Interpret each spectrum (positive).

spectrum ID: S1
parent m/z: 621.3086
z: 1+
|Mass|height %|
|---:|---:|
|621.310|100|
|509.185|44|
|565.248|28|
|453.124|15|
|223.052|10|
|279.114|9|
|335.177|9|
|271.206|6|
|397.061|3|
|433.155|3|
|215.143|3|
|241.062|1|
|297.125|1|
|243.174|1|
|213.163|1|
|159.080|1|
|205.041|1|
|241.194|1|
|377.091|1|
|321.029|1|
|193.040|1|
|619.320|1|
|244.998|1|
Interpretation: Ion C33H51O7P2+, likely [M+H]+ of C33H50O7P2; structure open. Estimated probability 0.95. Retention 4.6 min.
Fragment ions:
- 621.310 C33H51O7P2+ precursor
- 565.248 C29H43O7P2+ (C4H8 lost)
- 509.185 C25H35O7P2+
- 453.124 C21H27O7P2+
- 433.155 C19H31O7P2+
- 397.061 C17H19O7P2+
- 279.114 C15H20O3P+
- 271.206 C19H27O+
- 223.052 C11H12O3P+
- 215.143 C15H19O+
Chance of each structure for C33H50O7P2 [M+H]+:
- CC(C)(C)c1ccc(OP2OCC3(CO2)COP(=O)(Oc2ccc(C(C)(C)C)cc2C(C)(C)C)OC3)c(C(C)(C)C)c1: 0.30
- CC(C)(C)c1ccc(OP2(=O)OCC3(CO2)COP(=O)(c2ccc(C(C)(C)C)cc2C(C)(C)C)OC3)c(C(C)(C)C)c1 (in silico): 0.04
- not listed: 0.66

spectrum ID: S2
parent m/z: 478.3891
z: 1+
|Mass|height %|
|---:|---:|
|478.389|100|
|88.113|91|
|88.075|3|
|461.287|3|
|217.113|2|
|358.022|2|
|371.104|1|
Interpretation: Composition C29H52NO4+; not identified further. Estimated probability 0.97. Retention 3.5 min.
Fragment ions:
- 478.389 C29H52NO4+ precursor
- 88.113 C5H14N+

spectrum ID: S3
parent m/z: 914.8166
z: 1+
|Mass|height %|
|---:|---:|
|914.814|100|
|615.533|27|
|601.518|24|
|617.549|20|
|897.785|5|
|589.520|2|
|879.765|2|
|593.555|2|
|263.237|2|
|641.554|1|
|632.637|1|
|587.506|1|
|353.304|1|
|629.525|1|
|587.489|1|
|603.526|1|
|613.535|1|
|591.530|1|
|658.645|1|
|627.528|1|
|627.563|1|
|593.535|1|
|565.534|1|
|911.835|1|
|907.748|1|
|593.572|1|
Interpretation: Lipid: TG 55:4 (C58H104O6, [M+NH4]+). Sum composition; the individual chains are not resolved. Retention 10.7 min.
Fragment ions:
- 914.814 C58H108NO6+ precursor
- 641.554 C42H73O4+
- 632.637 C42H82NO2+
- 617.549 C40H73O4+
- 615.533 C40H71O4+
- 601.518 C39H69O4+
- 589.520 C38H69O4+
- 587.506 C38H67O4+
- 353.304 C22H41O3+
- 263.237 C18H31O+

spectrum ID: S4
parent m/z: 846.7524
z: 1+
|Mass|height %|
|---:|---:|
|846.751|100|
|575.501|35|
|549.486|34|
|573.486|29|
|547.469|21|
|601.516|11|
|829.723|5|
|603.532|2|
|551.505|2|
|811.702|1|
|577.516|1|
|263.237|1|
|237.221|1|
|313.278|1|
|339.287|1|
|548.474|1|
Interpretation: triacylglycerol; TG 50:3; C53H96O6; [M+NH4]+. Only the total of carbons and double bonds is known. Retention 11.3 min.
Fragment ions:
- 846.751 C53H100NO6+ precursor
- 573.486 C37H65O4+
- 551.505 C35H67O4+
- 549.486 C35H65O4+

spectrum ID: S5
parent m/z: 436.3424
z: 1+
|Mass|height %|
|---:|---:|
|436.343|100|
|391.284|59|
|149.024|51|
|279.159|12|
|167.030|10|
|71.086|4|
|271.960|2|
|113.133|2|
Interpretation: Ion C26H46NO4+, likely [M+NH4]+ of C26H42O4; structure open. Estimated probability 0.94. Retention 3.4 min.
Fragment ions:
- 436.343 C26H46NO4+ precursor
- 391.284 C24H39O4+ (C2H7N lost)
- 279.159 C16H23O4+
- 149.024 C8H5O3+
- 71.086 C5H11+

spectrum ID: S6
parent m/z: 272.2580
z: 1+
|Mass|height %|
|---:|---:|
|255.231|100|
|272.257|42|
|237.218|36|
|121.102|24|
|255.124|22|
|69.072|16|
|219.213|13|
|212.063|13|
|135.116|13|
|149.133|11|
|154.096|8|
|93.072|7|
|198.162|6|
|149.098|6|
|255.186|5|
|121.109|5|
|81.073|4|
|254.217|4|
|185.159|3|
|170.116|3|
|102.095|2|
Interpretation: Composition C16H34NO2+; not identified further. Estimated probability 0.98. Retention 1.4 min.
Fragment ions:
- 272.257 C16H34NO2+ precursor
- 255.231 C16H31O2+ (NH3 lost)
- 149.133 C11H17+
- 121.102 C9H13+

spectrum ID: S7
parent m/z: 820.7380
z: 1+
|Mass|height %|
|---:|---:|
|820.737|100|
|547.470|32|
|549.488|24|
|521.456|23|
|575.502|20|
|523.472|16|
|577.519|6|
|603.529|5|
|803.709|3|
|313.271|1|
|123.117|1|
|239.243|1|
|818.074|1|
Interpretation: Level 3: TG 48:2 | C51H94O6 | [M+NH4]+. Sum composition; the individual chains are not resolved. Retention 11.2 min.
Fragment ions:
- 820.737 C51H98NO6+ precursor
- 803.709 C51H95O6+ (NH3 lost)
- 577.519 C37H69O4+
- 575.502 C37H67O4+
- 549.488 C35H65O4+
- 547.470 C35H63O4+
- 523.472 C33H63O4+
- 521.456 C33H61O4+

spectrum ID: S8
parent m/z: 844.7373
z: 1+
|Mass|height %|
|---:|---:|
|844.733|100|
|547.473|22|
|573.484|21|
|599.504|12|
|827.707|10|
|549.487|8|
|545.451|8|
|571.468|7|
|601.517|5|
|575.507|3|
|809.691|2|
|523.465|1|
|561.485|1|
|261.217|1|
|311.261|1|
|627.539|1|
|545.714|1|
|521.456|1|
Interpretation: [M+NH4]+ of TG 50:4, C53H94O6 (rule-based lipid annotation). Retention 11.4 min.
Fragment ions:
- 844.733 C53H98NO6+ precursor
- 601.517 C39H69O4+
- 599.504 C39H67O4+
- 575.507 C37H67O4+
- 549.487 C35H65O4+
- 547.473 C35H63O4+

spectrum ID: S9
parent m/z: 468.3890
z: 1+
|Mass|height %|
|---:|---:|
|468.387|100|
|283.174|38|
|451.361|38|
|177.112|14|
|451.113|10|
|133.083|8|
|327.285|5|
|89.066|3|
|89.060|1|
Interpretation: Ion C24H54NO7+, likely [M+NH4]+ of C24H50O7; structure open. Likely class: Organooxygen compounds. Estimated probability 0.95. Retention 1.7 min.
Fragment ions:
- 468.387 C24H54NO7+ precursor
- 451.361 C24H51O7+ (NH3 lost)
- 283.174 C12H27O7+
Chance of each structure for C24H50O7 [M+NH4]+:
- Hexaethylene glycol monododecyl ether, CCCCCCCCCCCCOCCOCCOCCOCCOCCOCCO: 0.45
- CCCCCCCCCCC(C)OCCOCCOCCOCCOCCOCCO (in silico): 0.04
- CCCCCCCC(CCCC)OCCOCCOCCOCCOCCOCCO: 0.03
- not listed: 0.48

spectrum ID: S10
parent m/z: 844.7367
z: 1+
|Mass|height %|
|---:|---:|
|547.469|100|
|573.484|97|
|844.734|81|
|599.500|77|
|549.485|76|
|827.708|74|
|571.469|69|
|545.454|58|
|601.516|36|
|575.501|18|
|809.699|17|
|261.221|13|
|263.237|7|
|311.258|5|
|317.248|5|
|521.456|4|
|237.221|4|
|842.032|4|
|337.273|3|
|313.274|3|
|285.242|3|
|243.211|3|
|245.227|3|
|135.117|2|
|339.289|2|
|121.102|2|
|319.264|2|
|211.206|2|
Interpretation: Level 3: TG 50:4 | C53H94O6 | [M+NH4]+. Only the total of carbons and double bonds is known. Retention 9.9 min.
Fragment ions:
- 844.734 C53H98NO6+ precursor
- 809.699 C53H93O5+ (H2O + NH3 lost)
- 575.501 C37H67O4+
- 545.454 C35H61O4+
- 521.456 C33H61O4+
- 317.248 C21H33O2+
- 311.258 C19H35O3+
- 263.237 C18H31O+
- 261.221 C18H29O+

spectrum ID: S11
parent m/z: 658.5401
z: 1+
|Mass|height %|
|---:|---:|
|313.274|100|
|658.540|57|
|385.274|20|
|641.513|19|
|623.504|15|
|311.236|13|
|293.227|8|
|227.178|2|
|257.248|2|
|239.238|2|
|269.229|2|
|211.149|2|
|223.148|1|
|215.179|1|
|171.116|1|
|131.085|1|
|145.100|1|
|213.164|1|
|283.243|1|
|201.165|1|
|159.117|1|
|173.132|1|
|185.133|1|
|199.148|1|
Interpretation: Fragments are those of a diacylglycerol. Mass fits DG 16:0_22:6, C41H68O5, as [M+NH4]+. Double-bond positions are not determined. Retention 7.4 min.
Fragment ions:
- 658.540 C41H72NO5+ precursor
- 641.513 C41H69O5+ (NH3 lost)
- 623.504 C41H67O4+ (H2O + NH3 lost)
- 385.274 C25H37O3+
- 313.274 C19H37O3+
- 311.236 C22H31O+
- 293.227 C22H29+

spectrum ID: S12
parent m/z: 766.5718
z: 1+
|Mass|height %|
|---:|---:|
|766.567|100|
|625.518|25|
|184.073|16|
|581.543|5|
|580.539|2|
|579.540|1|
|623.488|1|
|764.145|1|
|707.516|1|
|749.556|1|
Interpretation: ether phosphatidylcholine; PC O-36:5; C44H80NO7P; [M+H]+. Retention 6.2 min.
Fragment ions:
- 766.567 C44H81NO7P+ precursor
- 184.073 C5H15NO4P+

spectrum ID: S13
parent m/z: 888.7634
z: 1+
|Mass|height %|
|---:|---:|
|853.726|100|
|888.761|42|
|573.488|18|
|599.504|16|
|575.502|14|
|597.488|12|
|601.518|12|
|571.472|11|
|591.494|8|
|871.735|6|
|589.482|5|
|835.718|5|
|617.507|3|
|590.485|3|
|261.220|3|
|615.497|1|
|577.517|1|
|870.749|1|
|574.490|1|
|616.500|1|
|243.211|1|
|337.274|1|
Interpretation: Ion C55H102NO7+, likely [M+NH4]+ of C55H98O7; structure open. Estimated probability 0.99. Retention 8.9 min.
Fragment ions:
- 888.761 C55H102NO7+ precursor
- 871.735 C55H99O7+ (NH3 lost)
- 853.726 C55H97O6+ (H2O + NH3 lost)
- 835.718 C55H95O5+ (2 H2O + NH3 lost)
- 601.518 C39H69O4+
- 599.504 C39H67O4+
- 589.482 C37H65O5+
- 575.502 C37H67O4+
- 573.488 C37H65O4+
- 571.472 C37H63O4+

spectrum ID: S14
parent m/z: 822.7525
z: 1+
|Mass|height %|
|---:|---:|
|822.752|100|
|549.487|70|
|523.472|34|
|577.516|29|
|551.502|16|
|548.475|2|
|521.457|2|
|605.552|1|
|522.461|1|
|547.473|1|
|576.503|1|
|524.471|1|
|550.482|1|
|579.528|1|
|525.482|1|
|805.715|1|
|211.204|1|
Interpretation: [M+NH4]+ of TG 48:1, C51H96O6 (rule-based lipid annotation). Sum composition; the individual chains are not resolved. Retention 11.3 min.
Fragment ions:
- 822.752 C51H100NO6+ precursor
- 577.516 C37H69O4+
- 551.502 C35H67O4+
- 549.487 C35H65O4+
- 523.472 C33H63O4+

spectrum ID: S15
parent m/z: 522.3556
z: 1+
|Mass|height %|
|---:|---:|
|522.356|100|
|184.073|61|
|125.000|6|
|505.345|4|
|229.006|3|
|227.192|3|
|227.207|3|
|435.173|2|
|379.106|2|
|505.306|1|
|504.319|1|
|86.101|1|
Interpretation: Composition C26H53NO7P+; not identified further. Likely class: Glycerophospholipids. Estimated probability 1.00. Retention 1.5 min.
Fragment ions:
- 522.356 C26H53NO7P+ precursor
- 184.073 C5H15NO4P+
- 125.000 C2H6O4P+

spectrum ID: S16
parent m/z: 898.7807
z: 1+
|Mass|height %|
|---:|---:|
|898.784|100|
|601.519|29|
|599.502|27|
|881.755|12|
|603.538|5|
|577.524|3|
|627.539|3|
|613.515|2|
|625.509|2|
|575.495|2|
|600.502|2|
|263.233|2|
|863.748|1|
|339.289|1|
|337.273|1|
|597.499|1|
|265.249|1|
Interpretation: Level 3: TG 54:5 | C57H100O6 | [M+NH4]+. Retention 10.9 min.
Fragment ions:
- 898.784 C57H104NO6+ precursor
- 863.748 C57H99O5+ (H2O + NH3 lost)
- 627.539 C41H71O4+
- 603.538 C39H71O4+
- 601.519 C39H69O4+
- 599.502 C39H67O4+
- 577.524 C40H67NO+•
- 339.289 C21H39O3+

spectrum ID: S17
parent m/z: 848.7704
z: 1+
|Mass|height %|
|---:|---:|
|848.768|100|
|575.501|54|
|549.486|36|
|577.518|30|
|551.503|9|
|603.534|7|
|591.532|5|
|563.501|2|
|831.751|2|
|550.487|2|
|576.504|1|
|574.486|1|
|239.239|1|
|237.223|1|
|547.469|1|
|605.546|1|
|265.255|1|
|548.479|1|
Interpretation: [M+NH4]+ of TG 50:2, C53H98O6 (rule-based lipid annotation). Retention 11.0 min.
Fragment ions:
- 848.768 C53H102NO6+ precursor
- 603.534 C39H71O4+
- 591.532 C38H71O4+
- 577.518 C37H69O4+
- 575.501 C37H67O4+
- 563.501 C36H67O4+
- 551.503 C35H67O4+
- 549.486 C35H65O4+

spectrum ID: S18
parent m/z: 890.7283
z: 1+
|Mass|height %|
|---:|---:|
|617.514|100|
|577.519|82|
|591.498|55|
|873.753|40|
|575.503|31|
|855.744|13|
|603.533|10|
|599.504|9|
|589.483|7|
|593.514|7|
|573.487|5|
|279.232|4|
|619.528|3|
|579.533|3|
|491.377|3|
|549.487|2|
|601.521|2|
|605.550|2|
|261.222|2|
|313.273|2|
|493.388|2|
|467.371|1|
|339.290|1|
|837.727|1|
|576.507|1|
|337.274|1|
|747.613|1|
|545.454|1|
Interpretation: Ion formula probably C57H96NO6+. Retention 9.6 min.
Fragment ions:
- 617.514 C39H69O5+
- 603.533 C39H71O4+
- 599.504 C39H67O4+
- 593.514 C37H69O5+
- 591.498 C37H67O5+
- 589.483 C37H65O5+
- 577.519 C37H69O4+
- 575.503 C37H67O4+
- 573.487 C37H65O4+

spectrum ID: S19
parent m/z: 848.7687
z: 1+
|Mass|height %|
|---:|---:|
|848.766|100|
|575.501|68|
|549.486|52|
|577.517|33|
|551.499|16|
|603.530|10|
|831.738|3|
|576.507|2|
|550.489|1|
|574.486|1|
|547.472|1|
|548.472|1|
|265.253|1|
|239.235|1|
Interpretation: [M+NH4]+ of TG 50:2, C53H98O6 (rule-based lipid annotation). Retention 11.5 min.
Fragment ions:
- 848.766 C53H102NO6+ precursor
- 577.517 C37H69O4+
- 575.501 C37H67O4+
- 549.486 C35H65O4+

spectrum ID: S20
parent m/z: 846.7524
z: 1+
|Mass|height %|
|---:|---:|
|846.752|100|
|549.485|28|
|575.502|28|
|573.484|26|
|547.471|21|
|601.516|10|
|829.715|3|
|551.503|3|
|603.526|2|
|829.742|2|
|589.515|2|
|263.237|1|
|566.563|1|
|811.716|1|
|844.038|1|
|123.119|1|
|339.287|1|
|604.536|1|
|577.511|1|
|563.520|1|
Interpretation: Level 3: TG 50:3 | C53H96O6 | [M+NH4]+. Retention 11.0 min.
Fragment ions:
- 846.752 C53H100NO6+ precursor
- 601.516 C39H69O4+
- 575.502 C37H67O4+
- 551.503 C35H67O4+
- 549.485 C35H65O4+
- 547.471 C35H63O4+
- 263.237 C18H31O+

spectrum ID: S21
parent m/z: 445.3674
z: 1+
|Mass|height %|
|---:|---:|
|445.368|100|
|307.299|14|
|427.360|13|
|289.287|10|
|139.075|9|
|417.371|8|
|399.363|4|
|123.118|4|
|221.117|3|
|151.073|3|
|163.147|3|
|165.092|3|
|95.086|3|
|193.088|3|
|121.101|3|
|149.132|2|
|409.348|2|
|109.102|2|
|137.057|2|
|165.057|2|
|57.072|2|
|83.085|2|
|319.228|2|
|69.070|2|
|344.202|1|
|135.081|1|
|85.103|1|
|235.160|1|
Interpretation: Composition C29H49O3+; not identified further. Estimated probability 0.98. Retention 6.9 min.
Fragment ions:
- 445.368 C29H49O3+ precursor
- 427.360 C29H47O2+ (H2O lost)
- 417.371 C28H49O2+ (CO lost)
- 409.348 C29H45O+ (2 H2O lost)
- 399.363 C28H47O+ (CH2O2 lost)
- 319.228 C20H31O3+
- 307.299 C21H39O+
- 221.117 C13H17O3+
- 165.092 C10H13O2+
- 163.147 C12H19+
- 149.132 C11H17+
- 139.075 C8H11O2+
- 135.081 C9H11O+
- 121.101 C9H13+
- 109.102 C8H13+
- 95.086 C7H11+
- 83.085 C6H11+
- 69.070 C5H9+

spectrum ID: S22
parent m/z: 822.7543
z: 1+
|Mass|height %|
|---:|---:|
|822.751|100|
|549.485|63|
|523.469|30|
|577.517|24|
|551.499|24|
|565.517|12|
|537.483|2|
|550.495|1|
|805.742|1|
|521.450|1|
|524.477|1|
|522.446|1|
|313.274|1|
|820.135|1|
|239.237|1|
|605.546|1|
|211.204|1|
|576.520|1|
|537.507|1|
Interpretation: [M+NH4]+ of TG 48:1, C51H96O6 (rule-based lipid annotation). Only the total of carbons and double bonds is known. Retention 10.9 min.
Fragment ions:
- 822.751 C51H100NO6+ precursor
- 577.517 C37H69O4+
- 565.517 C36H69O4+

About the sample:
Sample origin: Homo sapiens
Run details: method: positive ion mode; treatment: vehicle control (untreated); material: white adipose tissue
Project: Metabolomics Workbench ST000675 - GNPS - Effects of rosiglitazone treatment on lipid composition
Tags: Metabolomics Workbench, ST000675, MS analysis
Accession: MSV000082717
